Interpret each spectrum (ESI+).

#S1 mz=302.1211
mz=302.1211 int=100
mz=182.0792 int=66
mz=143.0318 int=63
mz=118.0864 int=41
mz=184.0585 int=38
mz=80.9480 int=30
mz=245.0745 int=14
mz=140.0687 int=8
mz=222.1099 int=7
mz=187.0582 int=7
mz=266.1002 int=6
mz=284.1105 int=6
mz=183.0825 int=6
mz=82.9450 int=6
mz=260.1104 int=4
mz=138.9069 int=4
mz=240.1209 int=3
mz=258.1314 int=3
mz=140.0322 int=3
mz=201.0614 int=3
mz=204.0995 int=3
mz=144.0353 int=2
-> Likely formula C11H21NO7 ([M+Na]+, ion C11H21NNaO7+). It comes off at 17 s.
Peak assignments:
- m/z 302.1211 C11H21NNaO7+ (precursor)
- m/z 284.1105 C11H19NNaO6+ (loss of H2O)
- m/z 260.1104 C9H19NNaO6+ (loss of C2H2O)
- m/z 258.1314 C10H21NNaO5+ (loss of CO2)
- m/z 240.1209 C10H19NNaO4+ (loss of CH2O3)
- m/z 222.1099 C10H17NNaO3+ (loss of CH4O4)
- m/z 187.0582 C6H12NaO5+
- m/z 184.0585 C6H11NNaO4+
- m/z 182.0792 C7H13NNaO3+
- m/z 143.0318 C4H8NaO4+
- m/z 140.0687 C5H11NNaO2+
- m/z 140.0322 C4H7NNaO3+
- m/z 118.0864 C5H12NO2+
Chance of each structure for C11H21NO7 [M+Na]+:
- CC(C)C(NC(C=O)C(O)C(O)C(O)CO)C(=O)O (0.21)
- none of these (0.79)

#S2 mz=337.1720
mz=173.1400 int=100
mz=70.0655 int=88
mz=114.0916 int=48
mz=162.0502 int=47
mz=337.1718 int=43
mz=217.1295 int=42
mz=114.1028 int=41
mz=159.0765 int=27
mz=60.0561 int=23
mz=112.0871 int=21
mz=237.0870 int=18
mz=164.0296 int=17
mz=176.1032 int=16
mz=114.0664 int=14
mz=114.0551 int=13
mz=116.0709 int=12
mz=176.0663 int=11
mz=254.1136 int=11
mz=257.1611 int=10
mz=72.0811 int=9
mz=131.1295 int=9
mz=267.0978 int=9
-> Ion formula probably C12H25N4O7+. It comes off at 18 s.
Peak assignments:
- m/z 337.1718 C12H25N4O7+ (precursor)
- m/z 257.1611 C11H21N4O3+ (loss of CH4O4)
- m/z 254.1136 C11H16N3O4+ (loss of CH9NO3)
- m/z 237.0870 C11H13N2O4+
- m/z 217.1295 C8H17N4O3+
- m/z 176.1032 C6H14N3O3+
- m/z 176.0663 C5H10N3O4+
- m/z 173.1400 C7H17N4O+
- m/z 164.0296 C3H6N3O5+
- m/z 162.0502 C4H8N3O4+
- m/z 159.0765 C6H11N2O3+
- m/z 131.1295 C5H15N4+
- m/z 116.0709 C5H10NO2+
- m/z 114.1028 C5H12N3+
- m/z 114.0916 C6H12NO+
- m/z 114.0664 C4H8N3O+
- m/z 114.0551 C5H8NO2+
- m/z 112.0871 C5H10N3+
- m/z 72.0811 C4H10N+
- m/z 70.0655 C4H8N+

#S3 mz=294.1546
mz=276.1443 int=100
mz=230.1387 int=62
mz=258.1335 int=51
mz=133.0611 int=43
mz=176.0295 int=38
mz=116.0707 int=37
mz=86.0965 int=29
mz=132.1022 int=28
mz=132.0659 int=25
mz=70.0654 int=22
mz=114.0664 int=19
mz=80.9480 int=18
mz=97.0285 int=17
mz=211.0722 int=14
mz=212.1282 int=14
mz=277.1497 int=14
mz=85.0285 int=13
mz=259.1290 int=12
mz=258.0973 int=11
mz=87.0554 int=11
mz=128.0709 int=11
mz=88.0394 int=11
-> Composition C12H24NO7+; not identified further. It comes off at 18 s.
Peak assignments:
- m/z 276.1443 C12H22NO6+ (loss of H2O)
- m/z 258.1335 C12H20NO5+ (loss of 2 H2O)
- m/z 230.1387 C11H20NO4+ (loss of CH2O2 + H2O)
- m/z 212.1282 C11H18NO3+ (loss of CH6O4)
- m/z 132.1022 C6H14NO2+
- m/z 132.0659 C5H10NO3+
- m/z 128.0709 C6H10NO2+
- m/z 116.0707 C5H10NO2+
- m/z 97.0285 C5H5O2+
- m/z 88.0394 C3H6NO2+
- m/z 86.0965 C5H12N+
- m/z 85.0285 C4H5O2+
- m/z 70.0654 C4H8N+

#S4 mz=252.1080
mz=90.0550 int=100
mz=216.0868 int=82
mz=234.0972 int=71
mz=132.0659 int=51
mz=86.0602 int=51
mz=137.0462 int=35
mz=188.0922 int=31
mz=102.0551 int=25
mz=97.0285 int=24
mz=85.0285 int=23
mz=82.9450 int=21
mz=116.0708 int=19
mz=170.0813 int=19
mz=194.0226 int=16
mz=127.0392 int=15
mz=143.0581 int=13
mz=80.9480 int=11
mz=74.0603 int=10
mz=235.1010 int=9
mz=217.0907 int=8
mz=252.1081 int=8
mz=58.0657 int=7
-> Likely formula C9H17NO7 ([M+H]+, ion C9H18NO7+). It comes off at 19 s.
Peak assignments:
- m/z 252.1081 C9H18NO7+ (precursor)
- m/z 234.0972 C9H16NO6+ (loss of H2O)
- m/z 216.0868 C9H14NO5+ (loss of 2 H2O)
- m/z 188.0922 C8H14NO4+ (loss of CH2O2 + H2O)
- m/z 170.0813 C8H12NO3+ (loss of CH6O4)
- m/z 132.0659 C5H10NO3+
- m/z 127.0392 C6H7O3+
- m/z 116.0708 C5H10NO2+
- m/z 102.0551 C4H8NO2+
- m/z 97.0285 C5H5O2+
- m/z 90.0550 C3H8NO2+
- m/z 86.0602 C4H8NO+
- m/z 85.0285 C4H5O2+
- m/z 74.0603 C3H8NO+
- m/z 58.0657 C3H8N+
Chance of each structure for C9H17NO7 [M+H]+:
- CC(NC(C=O)C(O)C(O)C(O)CO)C(=O)O (0.10)
- N-(1-deoxy-fructopyranos-1-yl)-alanine betaine, CC(NCC1(O)OCC(O)C(O)C1O)C(=O)O (0.06)
- N-(1-Deoxy-1-fructosyl)alanine, CC(NCC1(O)OC(CO)C(O)C1O)C(=O)O (0.05)
- none of these (0.79)

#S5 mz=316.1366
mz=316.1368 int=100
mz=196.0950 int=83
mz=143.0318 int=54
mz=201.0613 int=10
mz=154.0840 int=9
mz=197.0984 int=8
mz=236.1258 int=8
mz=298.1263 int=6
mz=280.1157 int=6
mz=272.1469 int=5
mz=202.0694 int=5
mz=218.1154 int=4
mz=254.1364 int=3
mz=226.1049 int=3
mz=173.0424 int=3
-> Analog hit: a known compound | CC(C)C(NC(C=O)C(O)C(O)C(O)CO)C(=O)O | [M+Na]+ | delta +14.0157 | +CH2. Formula C12H23NO7, [M+Na]+. The scaffold is a hypothesis. It comes off at 23 s.
Peak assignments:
- m/z 316.1368 C12H23NNaO7+ (precursor)
- m/z 298.1263 C12H21NNaO6+ (loss of H2O)
- m/z 272.1469 C11H23NNaO5+ (loss of CO2)
- m/z 254.1364 C11H21NNaO4+ (loss of CH2O3)
- m/z 236.1258 C11H19NNaO3+ (loss of CH4O4)
- m/z 226.1049 C9H17NNaO4+ (loss of C3H6O3)
- m/z 202.0694 C6H13NNaO5+
- m/z 196.0950 C8H15NNaO3+
- m/z 143.0318 C4H8NaO4+

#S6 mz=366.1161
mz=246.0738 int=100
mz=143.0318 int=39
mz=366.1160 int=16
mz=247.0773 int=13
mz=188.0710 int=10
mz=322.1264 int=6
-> Likely formula C15H21NO8 ([M+Na]+, ion C15H21NNaO8+). It comes off at 24 s.
Peak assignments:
- m/z 366.1160 C15H21NNaO8+ (precursor)
- m/z 322.1264 C14H21NNaO6+ (loss of CO2)
- m/z 246.0738 C11H13NNaO4+
- m/z 188.0710 C11H10NO2+
- m/z 143.0318 C4H8NaO4+
Chance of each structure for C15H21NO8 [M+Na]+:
- O=CC(NC(Cc1ccc(O)cc1)C(=O)O)C(O)C(O)C(O)CO (in silico) (0.09)
- N-(1-deoxy-fructopyranos-1-yl)-tyrosine betaine, O=C(O)C(Cc1ccc(O)cc1)NCC1(O)OCC(O)C(O)C1O (0.07)
- O=C(O)C(Cc1ccc(O)cc1)N=CC(O)C(O)C(O)C(O)CO (in silico) (0.03)
- none of these (0.81)

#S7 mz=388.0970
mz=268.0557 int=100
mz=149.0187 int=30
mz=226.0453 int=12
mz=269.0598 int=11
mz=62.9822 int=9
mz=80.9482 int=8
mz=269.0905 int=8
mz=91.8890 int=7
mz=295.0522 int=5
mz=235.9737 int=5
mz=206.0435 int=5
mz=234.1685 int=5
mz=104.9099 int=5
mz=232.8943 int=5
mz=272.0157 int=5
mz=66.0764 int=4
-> No confident match or formula. It comes off at 25 s.

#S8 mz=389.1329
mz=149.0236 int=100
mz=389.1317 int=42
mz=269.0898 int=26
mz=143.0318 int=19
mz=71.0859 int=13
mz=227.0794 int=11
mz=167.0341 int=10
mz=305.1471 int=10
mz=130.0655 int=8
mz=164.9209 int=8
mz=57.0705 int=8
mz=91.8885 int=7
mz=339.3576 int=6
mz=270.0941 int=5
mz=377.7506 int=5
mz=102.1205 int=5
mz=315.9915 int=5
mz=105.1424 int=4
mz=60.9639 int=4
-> Likely formula C17H22N2O7 ([M+Na]+, ion C17H22N2NaO7+). It comes off at 62 s.
Peak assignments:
- m/z 389.1317 C17H22N2NaO7+ (precursor)
- m/z 305.1471 C14H22N2NaO4+ (loss of C3O3)
- m/z 269.0898 C13H14N2NaO3+
- m/z 227.0794 C11H12N2NaO2+
- m/z 167.0341 C8H7O4+
- m/z 149.0236 C8H5O3+
- m/z 143.0318 C4H8NaO4+
- m/z 130.0655 C9H8N+
- m/z 71.0859 C5H11+
- m/z 57.0705 C4H9+
Chance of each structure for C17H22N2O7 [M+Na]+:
- O=CC(NC(Cc1c[nH]c2ccccc12)C(=O)O)C(O)C(O)C(O)CO (in silico) (0.17)
- Tryptophan 2-C-mannoside, NC(Cc1c(C2OC(CO)C(O)C(O)C2O)[nH]c2ccccc12)C(=O)O (0.08)
- O=C(O)C1Cc2c([nH]c3ccccc23)C(C(O)C(O)C(O)C(O)CO)N1 (0.04)
- none of these (0.71)

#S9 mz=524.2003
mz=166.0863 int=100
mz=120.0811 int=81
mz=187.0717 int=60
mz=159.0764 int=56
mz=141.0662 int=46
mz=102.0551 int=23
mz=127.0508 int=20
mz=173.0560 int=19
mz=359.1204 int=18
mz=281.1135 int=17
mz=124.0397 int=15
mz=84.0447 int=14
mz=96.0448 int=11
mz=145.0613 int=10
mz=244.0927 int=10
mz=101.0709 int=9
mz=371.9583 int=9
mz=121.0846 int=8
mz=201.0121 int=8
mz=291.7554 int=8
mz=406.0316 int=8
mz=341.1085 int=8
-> Likely formula C22H29N5O10 ([M+H]+, ion C22H30N5O10+). It comes off at 116 s.
Peak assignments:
- m/z 359.1204 C13H19N4O8+
- m/z 281.1135 C13H17N2O5+
- m/z 244.0927 C9H14N3O5+
- m/z 187.0717 C7H11N2O4+
- m/z 173.0560 C6H9N2O4+
- m/z 166.0863 C9H12NO2+
- m/z 159.0764 C6H11N2O3+
- m/z 145.0613 C5H9N2O3+
- m/z 141.0662 C6H9N2O2+
- m/z 127.0508 C5H7N2O2+
- m/z 124.0397 C6H6NO2+
- m/z 120.0811 C8H10N+
- m/z 102.0551 C4H8NO2+
- m/z 101.0709 C4H9N2O+
- m/z 96.0448 C5H6NO+
- m/z 84.0447 C4H6NO+

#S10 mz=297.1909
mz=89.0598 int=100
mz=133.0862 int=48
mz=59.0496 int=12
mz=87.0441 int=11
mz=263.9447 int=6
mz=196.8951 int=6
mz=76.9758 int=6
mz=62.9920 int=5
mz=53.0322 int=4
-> Likely formula C13H28O7 ([M+H]+, ion C13H29O7+). It comes off at 135 s.
Peak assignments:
- m/z 133.0862 C6H13O3+
- m/z 89.0598 C4H9O2+
- m/z 87.0441 C4H7O2+
- m/z 59.0496 C3H7O+
Chance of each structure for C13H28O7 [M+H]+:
- hexaethylene glycol monomethyl ether, COCCOCCOCCOCCOCCOCCO (0.19)
- CC(CO)OCCOCCOCCOCCOCCO (in silico) (0.11)
- OCCCOCCOCCOCCOCCOCCO (0.10)
- CC(O)COCCOCCOCCOCCOCCO (0.09)
- none of these (0.51)

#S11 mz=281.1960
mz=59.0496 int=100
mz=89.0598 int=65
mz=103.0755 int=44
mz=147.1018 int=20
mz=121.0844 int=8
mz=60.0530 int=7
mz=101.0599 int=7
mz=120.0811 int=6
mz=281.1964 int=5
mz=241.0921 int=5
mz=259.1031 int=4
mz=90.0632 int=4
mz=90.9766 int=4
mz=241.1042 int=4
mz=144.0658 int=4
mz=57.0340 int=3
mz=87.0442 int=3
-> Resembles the [M+H]+ spectrum of PPG (5) (CC(O)COC(C)COC(C)COC(C)COC(C)CO, m/z 309.2272); the precursor differs by -C2H4. Ion C13H29O6+, neutral C13H28O6. The formula is firmer than the structure. It comes off at 154 s.
Peak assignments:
- m/z 281.1964 C13H29O6+ (precursor)
- m/z 147.1018 C7H15O3+
- m/z 89.0598 C4H9O2+
- m/z 87.0442 C4H7O2+
- m/z 59.0496 C3H7O+
- m/z 57.0340 C3H5O+

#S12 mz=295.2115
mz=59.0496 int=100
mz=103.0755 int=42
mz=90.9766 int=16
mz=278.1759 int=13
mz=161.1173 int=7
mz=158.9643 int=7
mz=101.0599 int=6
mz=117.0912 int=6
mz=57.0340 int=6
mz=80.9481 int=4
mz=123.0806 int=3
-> Likely formula C14H30O6 ([M+H]+, ion C14H31O6+). Likely class: Organooxygen compounds. It comes off at 169 s.
Peak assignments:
- m/z 161.1173 C8H17O3+
- m/z 117.0912 C6H13O2+
- m/z 103.0755 C5H11O2+
- m/z 101.0599 C5H9O2+
- m/z 59.0496 C3H7O+
- m/z 57.0340 C3H5O+

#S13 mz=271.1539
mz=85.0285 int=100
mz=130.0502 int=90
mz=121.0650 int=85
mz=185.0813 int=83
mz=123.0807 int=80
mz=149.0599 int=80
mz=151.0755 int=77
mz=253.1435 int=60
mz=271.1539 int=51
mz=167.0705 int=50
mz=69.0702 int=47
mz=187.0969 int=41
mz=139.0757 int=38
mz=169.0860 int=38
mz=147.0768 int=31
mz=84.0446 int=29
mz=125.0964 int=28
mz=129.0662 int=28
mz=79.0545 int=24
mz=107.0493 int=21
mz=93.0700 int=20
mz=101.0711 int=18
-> Likely formula C14H22O5 ([M+H]+, ion C14H23O5+). It comes off at 178 s.
Peak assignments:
- m/z 271.1539 C14H23O5+ (precursor)
- m/z 253.1435 C14H21O4+ (loss of H2O)
- m/z 187.0969 C9H15O4+ (loss of C5H8O)
- m/z 185.0813 C9H13O4+ (loss of C5H10O)
- m/z 169.0860 C9H13O3+
- m/z 167.0705 C9H11O3+
- m/z 151.0755 C9H11O2+
- m/z 149.0599 C9H9O2+
- m/z 139.0757 C8H11O2+
- m/z 125.0964 C8H13O+
- m/z 123.0807 C8H11O+
- m/z 121.0650 C8H9O+
- m/z 107.0493 C7H7O+
- m/z 93.0700 C7H9+
- m/z 85.0285 C4H5O2+
- m/z 79.0545 C6H7+
- m/z 69.0702 C5H9+

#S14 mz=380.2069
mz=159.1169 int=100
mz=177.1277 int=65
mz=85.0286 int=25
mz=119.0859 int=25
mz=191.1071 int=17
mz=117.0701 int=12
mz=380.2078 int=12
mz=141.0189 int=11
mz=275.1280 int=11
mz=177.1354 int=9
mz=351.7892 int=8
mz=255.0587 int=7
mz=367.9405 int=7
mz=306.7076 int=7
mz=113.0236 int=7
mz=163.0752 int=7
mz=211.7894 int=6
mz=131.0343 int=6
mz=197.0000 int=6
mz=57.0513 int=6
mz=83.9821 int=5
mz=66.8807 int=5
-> Composition C20H30NO6+; not identified further. It comes off at 181 s.
Peak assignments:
- m/z 380.2078 C20H30NO6+ (precursor)
- m/z 275.1280 C16H19O4+
- m/z 191.1071 C12H15O2+
- m/z 177.1277 C12H17O+
- m/z 163.0752 C10H11O2+
- m/z 159.1169 C12H15+
- m/z 141.0189 C6H5O4+
- m/z 131.0343 C5H7O4+
- m/z 119.0859 C9H11+
- m/z 117.0701 C9H9+
- m/z 113.0236 C5H5O3+
- m/z 85.0286 C4H5O2+

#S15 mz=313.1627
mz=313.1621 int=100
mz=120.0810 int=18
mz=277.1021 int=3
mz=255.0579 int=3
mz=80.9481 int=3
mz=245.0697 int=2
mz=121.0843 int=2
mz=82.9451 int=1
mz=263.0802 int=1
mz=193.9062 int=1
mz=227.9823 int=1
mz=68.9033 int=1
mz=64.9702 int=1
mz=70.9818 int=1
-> Unassigned. It comes off at 181 s.

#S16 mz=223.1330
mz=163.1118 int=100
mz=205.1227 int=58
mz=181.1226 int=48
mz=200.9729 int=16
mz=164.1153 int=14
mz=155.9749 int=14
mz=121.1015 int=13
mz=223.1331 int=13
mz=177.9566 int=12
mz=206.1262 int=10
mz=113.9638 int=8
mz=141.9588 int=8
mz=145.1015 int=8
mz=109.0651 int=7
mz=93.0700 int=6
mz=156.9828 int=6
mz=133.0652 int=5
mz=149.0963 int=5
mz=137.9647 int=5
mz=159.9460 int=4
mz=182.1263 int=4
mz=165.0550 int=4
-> Likely formula C13H18O3 ([M+H]+, ion C13H19O3+). It comes off at 182 s.
Peak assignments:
- m/z 223.1331 C13H19O3+ (precursor)
- m/z 205.1227 C13H17O2+ (loss of H2O)
- m/z 181.1226 C11H17O2+ (loss of C2H2O)
- m/z 165.0550 C9H9O3+ (loss of C4H10)
- m/z 163.1118 C11H15O+ (loss of C2H4O2)
- m/z 149.0963 C10H13O+ (loss of C3H6O2)
- m/z 145.1015 C11H13+ (loss of C2H6O3)
- m/z 133.0652 C9H9O+ (loss of C4H10O2)
- m/z 121.1015 C9H13+
- m/z 109.0651 C7H9O+
- m/z 93.0700 C7H9+

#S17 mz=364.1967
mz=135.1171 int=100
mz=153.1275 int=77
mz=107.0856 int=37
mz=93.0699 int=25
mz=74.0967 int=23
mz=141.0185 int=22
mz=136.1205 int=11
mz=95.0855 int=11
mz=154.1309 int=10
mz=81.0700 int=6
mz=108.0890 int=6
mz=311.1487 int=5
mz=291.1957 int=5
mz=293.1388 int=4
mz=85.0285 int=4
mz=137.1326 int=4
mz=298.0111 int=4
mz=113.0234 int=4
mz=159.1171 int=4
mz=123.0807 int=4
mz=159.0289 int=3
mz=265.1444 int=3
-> Composition C16H30NO8+; not identified further. It comes off at 183 s.
Peak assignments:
- m/z 311.1487 C16H23O6+ (loss of 2 H2O + NH3)
- m/z 293.1388 C16H21O5+ (loss of H9NO3)
- m/z 153.1275 C10H17O+
- m/z 141.0185 C6H5O4+
- m/z 137.1326 C10H17+
- m/z 135.1171 C10H15+
- m/z 113.0234 C5H5O3+
- m/z 107.0856 C8H11+
- m/z 95.0855 C7H11+
- m/z 93.0699 C7H9+
- m/z 85.0285 C4H5O2+
- m/z 81.0700 C6H9+

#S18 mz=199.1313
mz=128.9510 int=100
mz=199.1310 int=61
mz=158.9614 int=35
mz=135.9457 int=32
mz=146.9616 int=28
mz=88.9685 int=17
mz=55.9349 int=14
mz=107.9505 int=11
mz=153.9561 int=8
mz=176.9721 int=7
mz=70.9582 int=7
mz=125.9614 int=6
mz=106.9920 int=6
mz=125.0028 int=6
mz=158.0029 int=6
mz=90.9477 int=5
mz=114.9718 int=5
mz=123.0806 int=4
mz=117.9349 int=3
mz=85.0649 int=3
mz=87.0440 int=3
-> Unknown. It comes off at 183 s.

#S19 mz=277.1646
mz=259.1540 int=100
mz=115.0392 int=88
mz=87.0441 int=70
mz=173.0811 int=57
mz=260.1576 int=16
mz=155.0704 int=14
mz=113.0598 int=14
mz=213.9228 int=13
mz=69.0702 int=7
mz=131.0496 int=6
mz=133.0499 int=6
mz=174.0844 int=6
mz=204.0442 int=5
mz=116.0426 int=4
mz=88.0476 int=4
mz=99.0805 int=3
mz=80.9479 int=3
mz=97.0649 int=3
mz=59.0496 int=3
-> Likely formula C13H24O6 ([M+H]+, ion C13H25O6+). It comes off at 184 s.
Peak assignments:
- m/z 259.1540 C13H23O5+ (loss of H2O)
- m/z 173.0811 C8H13O4+
- m/z 133.0499 C5H9O4+
- m/z 131.0496 C9H7O+
- m/z 115.0392 C5H7O3+
- m/z 113.0598 C6H9O2+
- m/z 87.0441 C4H7O2+
- m/z 69.0702 C5H9+

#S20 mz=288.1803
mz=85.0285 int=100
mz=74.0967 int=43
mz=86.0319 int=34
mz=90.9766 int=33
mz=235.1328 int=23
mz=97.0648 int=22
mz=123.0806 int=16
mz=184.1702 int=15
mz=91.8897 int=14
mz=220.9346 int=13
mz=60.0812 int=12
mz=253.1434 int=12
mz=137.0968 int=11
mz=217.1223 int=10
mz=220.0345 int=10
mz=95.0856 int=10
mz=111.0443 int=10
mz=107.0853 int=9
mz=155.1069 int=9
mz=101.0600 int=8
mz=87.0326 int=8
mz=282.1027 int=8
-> acylcarnitine; CAR 7:1;O; C14H25NO5; [M+H]+. Only the carbons, unsaturation and extra oxygens of the chain are known. It comes off at 185 s.
Peak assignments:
- m/z 253.1434 C14H21O4+ (loss of H2O + NH3)
- m/z 235.1328 C14H19O3+ (loss of 2 H2O + NH3)
- m/z 217.1223 C14H17O2+ (loss of H9NO3)
- m/z 184.1702 C11H22NO+
- m/z 155.1069 C9H15O2+
- m/z 137.0968 C9H13O+
- m/z 123.0806 C8H11O+
- m/z 111.0443 C6H7O2+
- m/z 107.0853 C8H11+
- m/z 101.0600 C5H9O2+
- m/z 97.0648 C6H9O+
- m/z 95.0856 C7H11+
- m/z 85.0285 C4H5O2+
- m/z 74.0967 C4H12N+
- m/z 60.0812 C3H10N+

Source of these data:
Source: Homo sapiens
Acquired on: Q Exactive
Study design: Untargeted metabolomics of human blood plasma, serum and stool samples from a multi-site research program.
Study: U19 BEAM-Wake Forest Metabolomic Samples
Keywords: Serum, Plasma, Fecal
Repository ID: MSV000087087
